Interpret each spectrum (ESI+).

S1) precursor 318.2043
strong (>30%): 245.1759 [C16H23NO+•] 318.2042 [C19H28NO3+ (precursor)]
medium (5-30%): 230.1525 [C15H20NO+ (C4H8O2 lost)] 244.1680 [C16H22NO+ (C3H6O2 lost)] 274.2148 [C18H28NO+ (CO2 lost)]
weak (<5%): 216.1735 [C15H22N+ (C4H6O3 lost)]
-> Composition C19H28NO3+; not identified further. Observed at 3.2 min.

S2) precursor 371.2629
strong (>30%): 210.1476 [C12H20NO2+ (C6H15N3O2 lost)] 337.2101 354.2366 [C18H32N3O4+ (NH3 lost)]
medium (5-30%): 100.0751 [C5H10NO+] 100.1114 [C6H14N+] 111.0434 [C6H7O2+] 128.0697 [C6H10NO2+] 140.0697 [C7H10NO2+] 182.1528 [C11H20NO+ (C7H15N3O3 lost)] 209.1635 [C12H21N2O+ (C6H14N2O3 lost)] 227.1740 [C12H23N2O2+ (C6H12N2O2 lost)] 228.1580 [C12H22NO3+ (C6H13N3O lost)] 244.2005 [C12H26N3O2+ (C6H9NO2 lost)] 336.2263 [C18H30N3O3+ (H2O + NH3 lost)] 371.2631 [C18H35N4O4+ (precursor)]
-> Composition C18H35N4O4+; not identified further. Observed at 3.3 min.

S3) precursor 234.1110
strong (>30%): 141.0536 [C7H9O3+ (C6H7N lost)] 199.0951 234.1113 [C13H16NO3+ (precursor)]
medium (5-30%): 83.0851 [C6H11+ (C7H5NO3 lost)] 97.0642 [C6H9O+ (C7H7NO2 lost)] 109.0641 [C7H9O+ (C6H7NO2 lost)] 153.0898 [C9H13O2+ (C4H3NO lost)] 160.1110 [C11H14N+ (C2H2O3 lost)]
weak (<5%): 91.0538 92.9823 93.0694 [C7H9+ (C6H7NO3 lost)] 107.0852 [C8H11+ (C5H5NO3 lost)] 111.0799 [C7H11O+ (C6H5NO2 lost)] 117.0691 [C9H9+ (C4H7NO3 lost)] 125.0953 [C8H13O+ (C5H3NO2 lost)] 139.0743 [C8H11O2+ (C5H5NO lost)] 163.0743 [C10H11O2+ (C3H5NO lost)] 167.0698 [C9H11O3+ (C4H5N lost)] 171.1008 181.0850 [C10H13O3+ (C3H3N lost)] 185.0433 188.1423 190.0853 [C11H12NO2+ (C2H4O lost)] 202.1211 206.1157 [C12H16NO2+ (CO lost)] 210.0745 216.1008 [C13H14NO2+ (H2O lost)] 216.1362
-> Composition C13H16NO3+; not identified further. Observed at 3.4 min.

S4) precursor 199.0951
strong (>30%): 83.0851 [C6H11+ (C4H4O4 lost)] 97.0642 [C6H9O+ (C4H6O3 lost)] 109.0641 [C7H9O+ (C3H6O3 lost)] 141.0536 [C7H9O3+ (C3H6O lost)] 163.0743 [C10H11O2+ (2 H2O lost)]
medium (5-30%): 79.0538 [C6H7+ (C4H8O4 lost)] 81.0695 [C6H9+ (C4H6O4 lost)] 91.0538 [C7H7+ (C3H8O4 lost)] 93.0693 [C7H9+ (C3H6O4 lost)] 95.0485 [C6H7O+ (C4H8O3 lost)] 107.0848 [C8H11+ (C2H4O4 lost)] 109.1005 [C8H13+ (C2H2O4 lost)] 111.0432 [C6H7O2+ (C4H8O2 lost)] 111.0797 [C7H11O+ (C3H4O3 lost)] 121.0640 [C8H9O+ (C2H6O3 lost)] 125.0017 125.0589 [C7H9O2+ (C3H6O2 lost)] 125.0953 [C8H13O+ (C2H2O3 lost)] 135.0795 [C9H11O+ (CH2O2 + H2O lost)] 137.0589 [C8H9O2+ (C2H6O2 lost)] 139.0381 [C7H7O3+ (C3H8O lost)] 139.0745 [C8H11O2+ (C2H4O2 lost)] 153.0539 [C8H9O3+ (C2H6O lost)] 153.0900 [C9H13O2+ (CH2O2 lost)] 158.0017 163.1106 181.0485 181.0849 [C10H13O3+ (H2O lost)]
-> Composition C10H15O4+; not identified further. Observed at 3.4 min.

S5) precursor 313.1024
strong (>30%): 176.0556 [C7H6N5O+ (C7H7NO2 lost)] 295.0919 [C14H11N6O2+ (H2O lost)] 313.1020 [C14H13N6O3+ (precursor)]
medium (5-30%): 108.0549 [C5H6N3+] 120.0436 [C7H6NO+ (C7H7N5O2 lost)] 194.0658 [C7H8N5O2+ (C7H5NO lost)] 269.1129 [C13H13N6O+ (CO2 lost)]
weak (<5%): 99.0797 112.0750 124.0496 189.0902 203.1053 231.1001 249.1100 277.1044 295.1212
-> Formula C14H12N6O3, ion [M+H]+. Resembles Pteroic acid (Nc1nc(=O)c2nc(CNc3ccc(C(=O)O)cc3)cnc2[nH]1) but not peak for peak; possibly an isomer. (Organoheterocyclic compounds / Pteridines and derivatives). Observed at 3.4 min.

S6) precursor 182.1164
strong (>30%): 85.0644 [C5H9O+ (C5H7NO lost)] 182.1164 [C10H16NO2+ (precursor)]
medium (5-30%): 98.0594 [C5H8NO+ (C5H8O lost)]
-> C10H16NO2+; most likely C10H15NO2 as [M+H]+. No structure assigned. Observed at 3.4 min.

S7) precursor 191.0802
strong (>30%): 147.0543 [C8H7N2O+ (C2H4O lost)] 191.0803 [C10H11N2O2+ (precursor)]
medium (5-30%): 105.9623 173.0699 [C10H9N2O+ (H2O lost)]
weak (<5%): 145.1002 149.9515 167.9623
-> Composition C10H11N2O2+; not identified further. Observed at 3.4 min.
Structure candidates for C10H10N2O2 [M+H]+, most likely first: 3-(2-Hydroxyethyl)quinazolin-4(3H)-one, O=c1c2ccccc2ncn1CCO: 0.10; other: 0.90

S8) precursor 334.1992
strong (>30%): 334.1994 [C19H28NO4+ (precursor)]
medium (5-30%): 316.1892 [C19H26NO3+ (H2O lost)]
weak (<5%): 86.0960 [C5H12N+] 95.0486 [C6H7O+] 120.0798 [C8H10N+] 122.0591 [C7H8NO+] 133.0637 [C9H9O+] 136.0748 [C8H10NO+ (C11H18O3 lost)] 137.0591 [C8H9O2+ (C11H19NO2 lost)] 167.0692 [C9H11O3+ (C10H17NO lost)] 175.0861 176.1421 [C12H18N+ (C7H10O4 lost)] 215.1268 [C11H19O4+ (C8H9N lost)] 234.1467 [C14H20NO2+ (C5H8O2 lost)] 235.0961 253.1058 264.1214 [C14H18NO4+ (C5H10 lost)] 271.1137 272.2000 [C18H26NO+ (CH2O3 lost)] 281.1006 288.0876 288.1245 288.1951 293.1461 299.1107 316.1195 316.2263 317.1134
-> C19H28NO4+; most likely C19H27NO4 as [M+H]+. No structure assigned. Observed at 3.4 min.
Structure candidates for C19H27NO4 [M+H]+, most likely first: Drotebanol, COc1ccc2c(c1OC)C13CCN(C)C(C2)C1(O)CCC(O)C3: 0.50; other: 0.50

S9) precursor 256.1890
strong (>30%): 256.1893 [C14H26NO3+ (precursor)]
medium (5-30%): 100.0750 [C5H10NO+ (C9H16O2 lost)] 138.1269 [C9H16N+ (C5H10O3 lost)] 238.1055
weak (<5%): 81.0696 [C6H9+ (C8H17NO3 lost)] 84.0803 [C5H10N+ (C9H16O3 lost)] 95.0849 [C7H11+ (C7H15NO3 lost)] 109.0642 [C7H9O+ (C7H17NO2 lost)] 114.0909 [C6H12NO+ (C8H14O2 lost)] 123.0798 [C8H11O+ (C6H15NO2 lost)] 124.0748 [C7H10NO+ (C7H16O2 lost)] 150.0904 152.0696 152.1427 [C10H18N+ (C4H8O3 lost)] 164.1055 178.0840 179.0692 182.0792 192.1009 193.0853 196.0948 210.1116 220.0977 221.0791 224.0903 238.1428 238.1786 [C14H24NO2+ (H2O lost)] 239.0897
-> Composition C14H26NO3+; not identified further. Observed at 3.4 min.

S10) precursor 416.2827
strong (>30%): 89.0592 [C4H9O2+] 133.0851 [C6H13O3+] 177.1110 [C8H17O4+] 371.2251 [C16H35O9+ (C2H7N lost)]
medium (5-30%): 87.0435 [C4H7O2+] 283.1725 [C12H27O7+ (C6H15NO2 lost)] 317.0995 327.2000 [C14H31O8+ (C4H11NO lost)] 335.1096 363.1042 381.1151 416.2859 [C18H42NO9+ (precursor)]
weak (<5%): 131.0694 221.1372 239.1479 317.1368 353.1221 363.1431 399.1260
-> C18H42NO9+; most likely C18H38O9 as [M+NH4]+. No structure assigned. Class: Organooxygen compounds. Observed at 3.4 min.

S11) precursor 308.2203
strong (>30%): 264.2307 [C17H30NO+ (CO2 lost)] 308.2200 [C18H30NO3+ (precursor)]
medium (5-30%): 246.2202 [C17H28N+ (CH2O3 lost)]
-> Composition C18H30NO3+; not identified further. This ion alone may not settle the call. Observed at 3.5 min.

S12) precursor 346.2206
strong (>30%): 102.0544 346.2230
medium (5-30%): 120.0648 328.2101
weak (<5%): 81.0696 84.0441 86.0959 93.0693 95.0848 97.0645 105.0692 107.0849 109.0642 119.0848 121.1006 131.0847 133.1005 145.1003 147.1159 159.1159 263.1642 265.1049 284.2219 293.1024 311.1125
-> Unknown. Observed at 3.5 min.

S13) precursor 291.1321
strong (>30%): 291.1322 [C15H19N2O4+ (precursor)]
medium (5-30%): 185.0951 [C13H13O+ (C2H6N2O3 lost)] 215.1171 [C13H15N2O+ (C2H4O3 lost)] 245.1181 246.1110 [C14H16NO3+ (CH3NO lost)] 259.1069 [C14H15N2O3+ (CH4O lost)] 273.1210 [C15H17N2O3+ (H2O lost)] 274.1059 [C15H16NO4+ (NH3 lost)]
weak (<5%): 95.0487 [C6H7O+ (C9H12N2O3 lost)] 97.0645 [C6H9O+ (C9H10N2O3 lost)] 105.0696 [C8H9+ (C7H10N2O4 lost)] 124.0750 [C7H10NO+ (C8H9NO3 lost)] 131.0852 [C10H11+ (C5H8N2O4 lost)] 138.0906 [C8H12NO+ (C7H7NO3 lost)] 145.1009 [C11H13+ (C4H6N2O4 lost)] 147.0799 [C10H11O+ (C5H8N2O3 lost)] 157.1003 [C12H13+ (C3H6N2O4 lost)] 159.0796 [C11H11O+ (C4H8N2O3 lost)] 161.0953 [C11H13O+ (C4H6N2O3 lost)] 175.1112 [C12H15O+ (C3H4N2O3 lost)] 199.1105 [C14H15O+ (CH4N2O3 lost)] 203.1050 [C13H15O2+ (C2H4N2O2 lost)] 217.1219 227.1055 228.1003 [C14H14NO2+ (CH5NO2 lost)] 231.1012 241.0955 [C14H13N2O2+ (CH6O2 lost)] 273.1561
-> Composition C15H19N2O4+; not identified further. Observed at 3.5 min.

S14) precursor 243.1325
strong (>30%): 84.0440 [C4H6NO+ (C7H13NO3 lost)] 86.0960 [C5H12N+ (C6H7NO4 lost)] 132.1011 [C6H14NO2+ (C5H5NO2 lost)] 197.1275 [C10H17N2O2+ (CH2O2 lost)]
medium (5-30%): 95.0486 [C6H7O+ (C5H12N2O3 lost)] 105.0692 [C8H9+ (C3H10N2O4 lost)] 107.0848 [C8H11+ (C3H8N2O4 lost)] 109.0642 [C7H9O+ (C4H10N2O3 lost)] 123.0796 [C8H11O+ (C3H8N2O3 lost)] 129.0647 [C5H9N2O2+ (C6H10O2 lost)] 141.0651 [C6H9N2O2+ (C5H10O2 lost)] 149.0956 [C10H13O+ (CH6N2O3 lost)] 153.0901 [C9H13O2+ (C2H6N2O2 lost)] 179.0694 [C10H11O3+ (CH8N2O lost)] 243.1340 [C11H19N2O4+ (precursor)]
weak (<5%): 95.0849 99.0436 [C5H7O2+ (C6H12N2O2 lost)] 119.0848 [C9H11+ (C2H8N2O4 lost)] 137.0588 [C8H9O2+ (C3H10N2O2 lost)] 151.0385 151.0747 [C9H11O2+ (C2H8N2O2 lost)] 165.0541 165.0905 179.1053 183.0642 207.0999 207.1365 225.0739
-> C11H19N2O4+; most likely C11H18N2O4 as [M+H]+. No structure assigned. Class: Carboxylic acids and derivatives. Observed at 3.6 min.
Structure candidates for C11H18N2O4 [M+H]+, most likely first: Pyroglutamylleucine, CC(C)CC(NC(=O)C1CCC(=O)N1)C(=O)O: 0.13; CC(C)CC1NC(=O)C(CCC(=O)O)NC1=O: 0.03; other: 0.84

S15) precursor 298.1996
strong (>30%): 104.0699 [C4H10NO2+ (C12H18O2 lost)] 127.0745 [C7H11O2+ (C9H17NO2 lost)] 230.1373 [C11H20NO4+ (C5H8 lost)] 298.2001 [C16H28NO4+ (precursor)]
medium (5-30%): 81.0696 [C6H9+] 85.0644 [C5H9O+] 86.0596 [C4H8NO+] 87.0436 [C4H7O2+] 109.0642 [C7H9O+ (C9H19NO3 lost)] 116.0698 [C5H10NO2+ (C11H18O2 lost)] 172.1321 [C9H18NO2+ (C7H10O2 lost)]
weak (<5%): 89.0593 98.0594 154.1217 228.1216 280.1173
-> Composition C16H28NO4+; not identified further. Observed at 3.6 min.

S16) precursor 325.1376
strong (>30%): 114.0907 [C6H12NO+] 131.1171 [C6H15N2O+ (C9H6O5 lost)] 191.0805 [C10H11N2O2+ (C5H10O4 lost)] 307.1269 [C15H19N2O5+ (H2O lost)] 325.1346 [C15H21N2O6+ (precursor)]
medium (5-30%): 81.0332 [C5H5O+] 81.0696 [C6H9+] 84.0803 [C5H10N+] 85.0644 [C5H9O+] 93.0691 [C7H9+] 99.0435 [C5H7O2+] 109.0641 [C7H9O+] 123.1160 [C9H15+] 127.0746 [C7H11O2+ (C8H10N2O4 lost)] 143.1171 [C7H15N2O+ (C8H6O5 lost)] 173.0951 [C12H13O+ (C3H8N2O5 lost)] 199.1791 243.1001 254.2095 257.1845 261.1085 289.1102
weak (<5%): 151.1110 [C10H15O+ (C5H6N2O5 lost)] 175.0869 189.0898 [C12H13O2+ (C3H8N2O4 lost)] 215.1060 [C14H15O2+ (CH6N2O4 lost)] 275.1031 279.1254
-> C15H21N2O6+; most likely C15H20N2O6 as [M+H]+. No structure assigned. Observed at 3.6 min.
Structure candidates for C15H20N2O6 [M+H]+, most likely first: Quinoxalinedione + 2Methyl +, Cc1cc2[nH]c(=O)c(=O)n(CC(O)C(O)C(O)CO)c2cc1C: 0.11; other: 0.89

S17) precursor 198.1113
strong (>30%): 85.0644 [C5H9O+ (C5H7NO2 lost)]
medium (5-30%): 91.0537 [C7H7+ (C3H9NO3 lost)] 138.0905 [C8H12NO+ (C2H4O2 lost)] 180.1007 [C10H14NO2+ (H2O lost)] 198.1111 [C10H16NO3+ (precursor)]
-> Composition C10H16NO3+; not identified further. Observed at 3.6 min.

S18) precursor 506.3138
strong (>30%): 89.0592 [C4H9O2+] 133.0851 [C6H13O3+]
medium (5-30%): 87.0435 [C4H7O2+] 101.0592 [C5H9O2+] 145.0852 [C7H13O3+] 177.1113 [C8H17O4+] 189.1109 [C9H17O4+] 195.1222 [C8H19O5+] 239.1475 [C10H23O6+] 489.2884 [C21H45O12+ (NH3 lost)]
weak (<5%): 99.0432
-> C21H48NO12+; most likely C21H44O12 as [M+NH4]+. No structure assigned. Observed at 3.7 min.
Structure candidates for C21H44O12 [M+NH4]+, most likely first: OCCOCCOCCOCCOCCOCC(O)COCCOCCOCCOCCO (in silico): 0.06; OCCOCCOCCOCCOCCOCCOCC(O)COCCOCCOCCO (in silico): 0.06; other: 0.88

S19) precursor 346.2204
strong (>30%): 102.0543 [C4H8NO2+] 346.2207 [C17H32NO6+ (precursor)]
medium (5-30%): 120.0648 [C4H10NO3+] 328.2098 [C17H30NO5+ (H2O lost)]
weak (<5%): 81.0695 [C6H9+] 93.0693 [C7H9+] 95.0849 [C7H11+] 105.0692 [C8H9+] 107.0848 [C8H11+] 119.0848 [C9H11+] 121.1004 131.0847 133.1003 [C10H13+] 145.1002 [C11H13+] 146.0716 147.1159 [C11H15+ (C6H17NO6 lost)] 159.1158 245.1519 263.1625 284.2204 [C16H30NO3+ (CH2O3 lost)] 310.1992
-> C17H32NO6+; most likely C17H31NO6 as [M+H]+. No structure assigned. Observed at 3.7 min.

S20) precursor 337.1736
strong (>30%): 120.0801 [C8H10N+] 130.0855 [C6H12NO2+] 190.1063 [C8H16NO4+ (C9H9NO lost)] 337.1730 [C17H25N2O5+ (precursor)]
medium (5-30%): 93.0694 [C7H9+] 98.0596 [C5H8NO+] 109.0642 [C7H9O+] 127.0747 [C7H11O2+] 158.0809 [C7H12NO3+ (C10H13NO2 lost)] 159.0797 [C11H11O+ (C6H14N2O4 lost)] 173.0798 [C8H13O4+ (C9H12N2O lost)] 185.0953 [C13H13O+ (C4H12N2O4 lost)] 199.1108 [C14H15O+ (C3H10N2O4 lost)] 227.1056 [C15H15O2+ (C2H10N2O3 lost)] 245.1134 273.1120 277.1528 [C15H21N2O3+ (C2H4O2 lost)] 288.1203 [C16H18NO4+ (CH7NO lost)] 291.1250 301.1093 301.1424 305.1107 319.1219 319.1617
weak (<5%): 187.1106 [C13H15O+ (C4H10N2O4 lost)] 213.0898 [C14H13O2+ (C3H12N2O3 lost)] 231.1012 273.1479
-> C17H25N2O5+; most likely C17H24N2O5 as [M+H]+. No structure assigned. Class: Carboxylic acids and derivatives. Observed at 3.7 min.
Structure candidates for C17H24N2O5 [M+H]+, most likely first: COC(=O)CCCC(NC(=O)C(N)Cc1ccccc1)C(=O)OC: 0.10; other: 0.90

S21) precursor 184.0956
strong (>30%): 124.0750 [C7H10NO+ (C2H4O2 lost)] 184.0957 [C9H14NO3+ (precursor)]
medium (5-30%): 110.0594 [C6H8NO+ (C3H6O2 lost)] 122.0957 [C8H12N+ (CH2O3 lost)] 138.0905 [C8H12NO+ (CH2O2 lost)] 166.0851 [C9H12NO2+ (H2O lost)]
weak (<5%): 96.0802 [C6H10N+ (C3H4O3 lost)] 101.1148
-> C9H14NO3+; most likely C9H13NO3 as [M+H]+. No structure assigned. Observed at 3.7 min.
Structure candidates for C9H13NO3 [M+H]+, most likely first: CC1(C)OC(=O)C2C(=O)NCCC21: 0.07; O=C(O)CC12CCCN1C(=O)CC2 (in silico): 0.04; other: 0.89

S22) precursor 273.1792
strong (>30%): 114.0907 [C6H12NO+ (C7H13NO3 lost)] 241.1533 [C12H21N2O3+ (CH4O lost)]
medium (5-30%): 100.1115 [C6H14N+ (C7H11NO4 lost)] 111.0434 [C6H7O2+ (C7H18N2O2 lost)] 115.0385 [C5H7O3+ (C8H18N2O lost)] 131.1173 [C6H15N2O+ (C7H10O3 lost)] 142.1219 [C8H16NO+ (C5H9NO3 lost)] 177.0899 [C11H13O2+ (C2H12N2O2 lost)] 182.1165 [C10H16NO2+ (C3H9NO2 lost)] 199.1429 [C10H19N2O2+ (C3H6O2 lost)] 224.1270 [C12H18NO3+ (CH7NO lost)] 273.1818 [C13H25N2O4+ (precursor)]
weak (<5%): 83.0488 83.0853 96.0802 [C6H10N+ (C7H15NO4 lost)] 97.0644 100.0387 115.0745 [C6H11O2+ (C7H14N2O2 lost)] 129.0539 [C6H9O3+ (C7H16N2O lost)] 135.0799 143.0696 181.0852 [C10H13O3+ (C3H12N2O lost)] 195.1001 [C11H15O3+ (C2H10N2O lost)] 201.1086 206.1165 223.0948
-> C13H25N2O4+; most likely C13H24N2O4 as [M+H]+. No structure assigned. Class: Fatty Acyls. Observed at 3.7 min.

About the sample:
Source given for the study: environmental samples
MS platform: Q Exactive
Study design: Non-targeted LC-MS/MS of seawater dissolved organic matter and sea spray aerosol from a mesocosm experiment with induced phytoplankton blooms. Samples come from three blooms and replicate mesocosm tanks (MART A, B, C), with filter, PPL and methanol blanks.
Sample metadata: bloom: 3; material: seawater dissolved organic matter; setting: BEAST 2018 mesocosm experiment; extract: PPL solid-phase extraction
Dataset: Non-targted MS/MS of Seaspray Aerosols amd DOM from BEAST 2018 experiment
